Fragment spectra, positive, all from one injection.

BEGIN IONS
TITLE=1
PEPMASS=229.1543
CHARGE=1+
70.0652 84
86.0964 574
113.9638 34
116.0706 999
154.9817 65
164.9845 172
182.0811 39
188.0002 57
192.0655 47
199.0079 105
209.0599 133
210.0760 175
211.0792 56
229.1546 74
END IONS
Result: C11H21N2O3+; most likely C11H20N2O3 as [M+H]+. No structure assigned. Likely class: Carboxylic acids and derivatives. Retention time: 157 s.
Structure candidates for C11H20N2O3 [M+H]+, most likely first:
  H-Ile-Pro-OH, CCC(C)C(N)C(=O)N1CCCC1C(=O)O 32%
  Leucylproline, CC(C)CC(N)C(=O)N1CCCC1C(=O)O 9%
  none of these 59%
Peak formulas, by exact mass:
  229.1546 C11H21N2O3+ precursor
  116.0706 C5H10NO2+
  86.0964 C5H12N+
  70.0652 C4H8N+

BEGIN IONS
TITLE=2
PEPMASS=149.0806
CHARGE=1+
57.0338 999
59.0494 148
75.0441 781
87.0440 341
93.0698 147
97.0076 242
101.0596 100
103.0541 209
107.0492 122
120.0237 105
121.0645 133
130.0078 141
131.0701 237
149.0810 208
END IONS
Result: Ion formula C6H13O4+; adduct and structure open. Retention time: 137 s.
Peak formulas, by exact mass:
  149.0810 C6H13O4+ precursor
  131.0701 C6H11O3+ (H2O lost)
  101.0596 C5H9O2+ (CH4O2 lost)
  87.0440 C4H7O2+ (C2H6O2 lost)
  75.0441 C3H7O2+ (C3H6O2 lost)
  59.0494 C3H7O+ (C3H6O3 lost)
  57.0338 C3H5O+ (C3H8O3 lost)

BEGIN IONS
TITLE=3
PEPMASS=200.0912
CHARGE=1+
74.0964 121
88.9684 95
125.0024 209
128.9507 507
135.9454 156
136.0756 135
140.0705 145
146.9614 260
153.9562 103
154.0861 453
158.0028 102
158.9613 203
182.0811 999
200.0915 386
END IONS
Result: Ion formula C9H14NO4+; adduct and structure open. Retention time: 142 s.
Peak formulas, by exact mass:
  200.0915 C9H14NO4+ precursor
  182.0811 C9H12NO3+ (H2O lost)
  154.0861 C8H12NO2+ (CH2O2 lost)
  140.0705 C7H10NO2+ (C2H4O2 lost)
  136.0756 C8H10NO+ (CH2O2 + H2O lost)

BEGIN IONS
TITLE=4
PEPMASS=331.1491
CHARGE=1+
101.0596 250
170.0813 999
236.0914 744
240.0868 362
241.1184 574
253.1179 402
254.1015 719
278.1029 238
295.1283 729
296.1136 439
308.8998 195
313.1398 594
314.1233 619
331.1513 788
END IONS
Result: C14H23N2O7+; most likely C14H22N2O7 as [M+H]+. No structure assigned. Retention time: 131 s.
Peak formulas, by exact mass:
  331.1513 C14H23N2O7+ precursor
  314.1233 C14H20NO7+ (NH3 lost)
  313.1398 C14H21N2O6+ (H2O lost)
  296.1136 C14H18NO6+ (H2O + NH3 lost)
  295.1283 C14H19N2O5+ (2 H2O lost)
  278.1029 C14H16NO5+ (2 H2O + NH3 lost)
  254.1015 C12H16NO5+ (C2H7NO2 lost)
  253.1179 C12H17N2O4+ (C2H6O3 lost)
  241.1184 C11H17N2O4+ (C3H6O3 lost)
  240.0868 C11H14NO5+ (C3H9NO2 lost)
  236.0914 C12H14NO4+ (C2H9NO3 lost)
  170.0813 C8H12NO3+
  101.0596 C5H9O2+

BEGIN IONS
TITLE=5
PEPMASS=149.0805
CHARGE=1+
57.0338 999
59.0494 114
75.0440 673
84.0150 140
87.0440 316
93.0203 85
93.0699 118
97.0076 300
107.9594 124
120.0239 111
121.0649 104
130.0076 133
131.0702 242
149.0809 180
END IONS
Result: Ion formula C6H13O4+; adduct and structure open. Retention time: 159 s.
Peak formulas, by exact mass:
  149.0809 C6H13O4+ precursor
  131.0702 C6H11O3+ (H2O lost)
  87.0440 C4H7O2+ (C2H6O2 lost)
  75.0440 C3H7O2+ (C3H6O2 lost)
  59.0494 C3H7O+ (C3H6O3 lost)
  57.0338 C3H5O+ (C3H8O3 lost)

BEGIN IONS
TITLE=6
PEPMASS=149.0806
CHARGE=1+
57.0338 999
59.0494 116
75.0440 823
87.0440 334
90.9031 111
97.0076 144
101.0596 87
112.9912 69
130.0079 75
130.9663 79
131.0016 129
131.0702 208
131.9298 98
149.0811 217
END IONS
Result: Ion formula C6H13O4+; adduct and structure open. Retention time: 119 s.
Peak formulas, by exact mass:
  149.0811 C6H13O4+ precursor
  131.0702 C6H11O3+ (H2O lost)
  101.0596 C5H9O2+ (CH4O2 lost)
  87.0440 C4H7O2+ (C2H6O2 lost)
  75.0440 C3H7O2+ (C3H6O2 lost)
  59.0494 C3H7O+ (C3H6O3 lost)
  57.0338 C3H5O+ (C3H8O3 lost)

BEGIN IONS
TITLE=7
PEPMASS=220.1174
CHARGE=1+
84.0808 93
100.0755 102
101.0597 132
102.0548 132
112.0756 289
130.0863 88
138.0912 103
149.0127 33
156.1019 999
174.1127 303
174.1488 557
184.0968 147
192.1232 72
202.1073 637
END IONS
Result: C9H18NO5+; most likely C9H17NO5 as [M+H]+. No structure assigned. Retention time: 130 s.
Peak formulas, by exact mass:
  202.1073 C9H16NO4+ (H2O lost)
  192.1232 C8H18NO4+ (CO lost)
  184.0968 C9H14NO3+ (2 H2O lost)
  174.1127 C8H16NO3+ (CH2O2 lost)
  156.1019 C8H14NO2+ (CH2O2 + H2O lost)
  138.0912 C8H12NO+ (CH6O4 lost)
  130.0863 C6H12NO2+ (C3H6O3 lost)
  112.0756 C6H10NO+
  102.0548 C4H8NO2+
  101.0597 C5H9O2+
  100.0755 C5H10NO+
  84.0808 C5H10N+

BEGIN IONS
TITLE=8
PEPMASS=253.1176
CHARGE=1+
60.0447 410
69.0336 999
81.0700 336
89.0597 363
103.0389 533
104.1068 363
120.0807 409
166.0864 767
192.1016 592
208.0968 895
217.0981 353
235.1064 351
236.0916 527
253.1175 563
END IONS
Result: Ion formula C12H17N2O4+; adduct and structure open. Retention time: 155 s.
Peak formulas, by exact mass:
  253.1175 C12H17N2O4+ precursor
  236.0916 C12H14NO4+ (NH3 lost)
  208.0968 C11H14NO3+ (CH3NO lost)
  192.1016 C11H14NO2+ (CH3NO2 lost)
  166.0864 C9H12NO2+ (C3H5NO2 lost)
  120.0807 C8H10N+
  103.0389 C4H7O3+
  89.0597 C4H9O2+
  81.0700 C6H9+
  69.0336 C4H5O+
  60.0447 C2H6NO+

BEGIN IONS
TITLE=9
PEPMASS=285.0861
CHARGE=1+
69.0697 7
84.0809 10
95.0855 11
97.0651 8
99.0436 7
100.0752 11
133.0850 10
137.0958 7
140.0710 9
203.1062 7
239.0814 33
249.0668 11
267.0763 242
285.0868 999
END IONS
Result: Ion formula probably C15H13N2O4+. Retention time: 179 s.
Peak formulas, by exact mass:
  285.0868 C15H13N2O4+ precursor
  267.0763 C15H11N2O3+ (H2O lost)
  239.0814 C14H11N2O2+ (CH2O2 lost)

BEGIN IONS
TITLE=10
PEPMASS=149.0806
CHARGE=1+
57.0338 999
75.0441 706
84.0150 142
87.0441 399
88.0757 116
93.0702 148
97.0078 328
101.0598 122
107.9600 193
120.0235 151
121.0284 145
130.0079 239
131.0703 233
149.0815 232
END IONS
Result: Ion formula C6H13O4+; adduct and structure open. Retention time: 168 s.
Peak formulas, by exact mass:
  149.0815 C6H13O4+ precursor
  131.0703 C6H11O3+ (H2O lost)
  101.0598 C5H9O2+ (CH4O2 lost)
  87.0441 C4H7O2+ (C2H6O2 lost)
  75.0441 C3H7O2+ (C3H6O2 lost)
  57.0338 C3H5O+ (C3H8O3 lost)

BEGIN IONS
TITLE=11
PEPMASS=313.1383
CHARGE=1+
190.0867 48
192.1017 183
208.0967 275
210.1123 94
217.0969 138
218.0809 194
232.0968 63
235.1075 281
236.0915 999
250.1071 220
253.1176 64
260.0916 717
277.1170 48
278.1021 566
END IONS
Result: C14H21N2O6+; most likely C14H20N2O6 as [M+H]+. No structure assigned. Retention time: 159 s.
Peak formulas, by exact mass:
  278.1021 C14H16NO5+ (H2O + NH3 lost)
  260.0916 C14H14NO4+ (2 H2O + NH3 lost)
  253.1176 C12H17N2O4+ (C2H4O2 lost)
  250.1071 C13H16NO4+ (CH5NO2 lost)
  236.0915 C12H14NO4+ (C2H7NO2 lost)
  235.1075 C12H15N2O3+ (C2H6O3 lost)
  232.0968 C13H14NO3+ (CH7NO3 lost)
  218.0809 C12H12NO3+ (C2H9NO3 lost)
  217.0969 C12H13N2O2+ (C2H8O4 lost)
  210.1123 C11H16NO3+
  208.0967 C11H14NO3+
  192.1017 C11H14NO2+
  190.0867 C11H12NO2+

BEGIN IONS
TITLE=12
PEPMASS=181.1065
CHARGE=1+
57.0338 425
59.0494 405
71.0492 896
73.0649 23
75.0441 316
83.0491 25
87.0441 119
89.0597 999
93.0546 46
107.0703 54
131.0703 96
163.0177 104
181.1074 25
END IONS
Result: C7H17O5+; most likely C7H16O5 as [M+H]+. No structure assigned. Likely class: Glycerolipids. Retention time: 117 s.
Structure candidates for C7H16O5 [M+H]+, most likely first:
  3-(2-hydroxy-3-methoxypropoxy)propane-1,2-diol, COCC(O)COCC(O)CO 16%
  3-[(2S)-3-hydroxy-2-methoxypropoxy]propane-1,2-diol, COC(CO)COCC(O)CO 12%
  COCC(CO)OC(CO)CO (in silico) 5%
  2-(2-hydroxy-3-methoxypropoxy)propane-1,3-diol, COCC(O)COC(CO)CO 4%
  none of these 63%
Peak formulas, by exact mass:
  181.1074 C7H17O5+ precursor
  131.0703 C6H11O3+ (CH6O2 lost)
  107.0703 C4H11O3+ (C3H6O2 lost)
  93.0546 C3H9O3+ (C4H8O2 lost)
  89.0597 C4H9O2+ (C3H8O3 lost)
  87.0441 C4H7O2+ (C3H10O3 lost)
  75.0441 C3H7O2+
  71.0492 C4H7O+
  59.0494 C3H7O+
  57.0338 C3H5O+

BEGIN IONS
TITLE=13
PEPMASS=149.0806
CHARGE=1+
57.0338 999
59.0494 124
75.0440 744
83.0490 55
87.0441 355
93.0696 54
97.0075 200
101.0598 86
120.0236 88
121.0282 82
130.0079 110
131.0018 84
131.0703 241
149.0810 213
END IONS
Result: Ion formula C6H13O4+; adduct and structure open. Retention time: 131 s.
Peak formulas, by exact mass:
  149.0810 C6H13O4+ precursor
  131.0703 C6H11O3+ (H2O lost)
  101.0598 C5H9O2+ (CH4O2 lost)
  87.0441 C4H7O2+ (C2H6O2 lost)
  83.0490 C5H7O+ (CH6O3 lost)
  75.0440 C3H7O2+ (C3H6O2 lost)
  59.0494 C3H7O+ (C3H6O3 lost)
  57.0338 C3H5O+ (C3H8O3 lost)

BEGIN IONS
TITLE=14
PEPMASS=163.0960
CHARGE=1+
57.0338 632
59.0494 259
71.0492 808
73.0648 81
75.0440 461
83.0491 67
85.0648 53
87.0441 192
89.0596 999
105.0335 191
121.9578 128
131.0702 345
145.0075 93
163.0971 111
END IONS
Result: Level 3: related to the [M+H]+ ion of Ethylene glycol diglycidyl ether, C(COCC1CO1)OCC1CO1, with -C (-12.0000 Da). (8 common, 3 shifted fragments) That gives C7H14O4 ([M+H]+). The link is tentative. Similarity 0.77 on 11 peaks. Retention time: 112 s.
Peak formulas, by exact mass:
  163.0971 C7H15O4+ precursor
  131.0702 C6H11O3+ (CH4O lost)
  89.0596 C4H9O2+ (C3H6O2 lost)
  87.0441 C4H7O2+ (C3H8O2 lost)
  83.0491 C5H7O+ (C2H8O3 lost)
  75.0440 C3H7O2+ (C4H8O2 lost)
  73.0648 C4H9O+ (C3H6O3 lost)
  71.0492 C4H7O+ (C3H8O3 lost)
  59.0494 C3H7O+
  57.0338 C3H5O+

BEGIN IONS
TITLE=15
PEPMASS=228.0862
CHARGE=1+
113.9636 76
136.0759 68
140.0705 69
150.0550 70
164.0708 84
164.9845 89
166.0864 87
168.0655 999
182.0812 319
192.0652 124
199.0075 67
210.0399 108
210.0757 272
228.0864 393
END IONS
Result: C10H14NO5+; most likely C10H13NO5 as [M+H]+. No structure assigned. Retention time: 153 s.
Peak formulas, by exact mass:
  228.0864 C10H14NO5+ precursor
  210.0757 C10H12NO4+ (H2O lost)
  192.0652 C10H10NO3+ (2 H2O lost)
  182.0812 C9H12NO3+ (CH2O2 lost)
  168.0655 C8H10NO3+ (C2H4O2 lost)
  166.0864 C9H12NO2+ (CH2O3 lost)
  164.0708 C9H10NO2+ (CH2O2 + H2O lost)
  150.0550 C8H8NO2+ (C2H6O3 lost)
  140.0705 C7H10NO2+ (C3H4O3 lost)
  136.0759 C8H10NO+ (C2H4O4 lost)

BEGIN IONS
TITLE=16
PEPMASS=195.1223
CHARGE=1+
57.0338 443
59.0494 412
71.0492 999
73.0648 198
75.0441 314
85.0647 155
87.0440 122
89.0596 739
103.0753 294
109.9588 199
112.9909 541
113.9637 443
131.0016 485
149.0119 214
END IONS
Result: C8H19O5+; most likely C8H18O5 as [M+H]+. No structure assigned. Retention time: 145 s.
Structure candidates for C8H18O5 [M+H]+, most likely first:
  3-(2,3-dimethoxypropoxy)propane-1,2-diol, COCC(COCC(O)CO)OC 14%
  3-(3-hydroxy-2-methoxypropoxy)-2-methoxypropan-1-ol, COC(CO)COCC(CO)OC 5%
  1-(2-hydroxy-3-methoxypropoxy)-3-methoxypropan-2-ol, COCC(O)COCC(O)COC 4%
  2-(1-hydroxy-3-methoxypropan-2-yl)oxy-3-methoxypropan-1-ol, COCC(CO)OC(CO)COC 3%
  3-(1,3-dimethoxypropan-2-yloxy)propane-1,2-diol, COCC(COC)OCC(O)CO 3%
  none of these 71%
Peak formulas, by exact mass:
  103.0753 C5H11O2+ (C3H8O3 lost)
  89.0596 C4H9O2+
  87.0440 C4H7O2+
  85.0647 C5H9O+
  75.0441 C3H7O2+
  73.0648 C4H9O+
  71.0492 C4H7O+
  59.0494 C3H7O+
  57.0338 C3H5O+

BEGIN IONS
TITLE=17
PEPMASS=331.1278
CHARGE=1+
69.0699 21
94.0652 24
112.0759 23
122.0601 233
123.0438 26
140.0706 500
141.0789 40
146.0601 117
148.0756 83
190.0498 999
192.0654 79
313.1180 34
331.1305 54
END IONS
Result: Ion formula probably C17H19N2O5+. Another ion of the same compound would help confirm this. Retention time: 171 s.
Peak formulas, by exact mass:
  331.1305 C17H19N2O5+ precursor
  192.0654 C10H10NO3+
  190.0498 C10H8NO3+
  148.0756 C9H10NO+
  146.0601 C9H8NO+
  140.0706 C7H10NO2+
  122.0601 C7H8NO+

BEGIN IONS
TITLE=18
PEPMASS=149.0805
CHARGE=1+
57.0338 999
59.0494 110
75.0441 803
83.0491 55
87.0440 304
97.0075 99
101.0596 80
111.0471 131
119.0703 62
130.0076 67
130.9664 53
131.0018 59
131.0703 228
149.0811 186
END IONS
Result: Ion formula C6H13O4+; adduct and structure open. Retention time: 114 s.
Peak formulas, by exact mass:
  149.0811 C6H13O4+ precursor
  131.0703 C6H11O3+ (H2O lost)
  119.0703 C5H11O3+ (CH2O lost)
  101.0596 C5H9O2+ (CH4O2 lost)
  87.0440 C4H7O2+ (C2H6O2 lost)
  83.0491 C5H7O+ (CH6O3 lost)
  75.0441 C3H7O2+ (C3H6O2 lost)
  59.0494 C3H7O+ (C3H6O3 lost)
  57.0338 C3H5O+ (C3H8O3 lost)

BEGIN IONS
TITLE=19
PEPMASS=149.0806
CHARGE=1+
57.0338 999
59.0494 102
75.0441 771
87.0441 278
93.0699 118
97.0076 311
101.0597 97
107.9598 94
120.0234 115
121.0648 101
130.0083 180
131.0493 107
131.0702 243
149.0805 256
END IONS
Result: Ion formula C6H13O4+; adduct and structure open. Retention time: 153 s.
Peak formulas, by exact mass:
  149.0805 C6H13O4+ precursor
  131.0702 C6H11O3+ (H2O lost)
  101.0597 C5H9O2+ (CH4O2 lost)
  87.0441 C4H7O2+ (C2H6O2 lost)
  75.0441 C3H7O2+ (C3H6O2 lost)
  59.0494 C3H7O+ (C3H6O3 lost)
  57.0338 C3H5O+ (C3H8O3 lost)

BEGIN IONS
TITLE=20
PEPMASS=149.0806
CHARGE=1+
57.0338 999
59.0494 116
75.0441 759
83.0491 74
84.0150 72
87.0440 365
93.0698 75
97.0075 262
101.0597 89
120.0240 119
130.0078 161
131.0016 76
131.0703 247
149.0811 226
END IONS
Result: Ion formula C6H13O4+; adduct and structure open. Retention time: 143 s.
Peak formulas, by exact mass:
  149.0811 C6H13O4+ precursor
  131.0703 C6H11O3+ (H2O lost)
  101.0597 C5H9O2+ (CH4O2 lost)
  87.0440 C4H7O2+ (C2H6O2 lost)
  83.0491 C5H7O+ (CH6O3 lost)
  75.0441 C3H7O2+ (C3H6O2 lost)
  59.0494 C3H7O+ (C3H6O3 lost)
  57.0338 C3H5O+ (C3H8O3 lost)

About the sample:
Organism or sample type: Equus quagga boehmi
MS platform: Q Exactive
Preparation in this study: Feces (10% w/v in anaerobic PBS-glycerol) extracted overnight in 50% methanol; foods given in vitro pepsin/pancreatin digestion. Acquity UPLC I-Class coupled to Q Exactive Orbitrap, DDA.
Extract: 50% methanol
Method: LC-MS/MS, Q Exactive, DDA
Material: feces
Study: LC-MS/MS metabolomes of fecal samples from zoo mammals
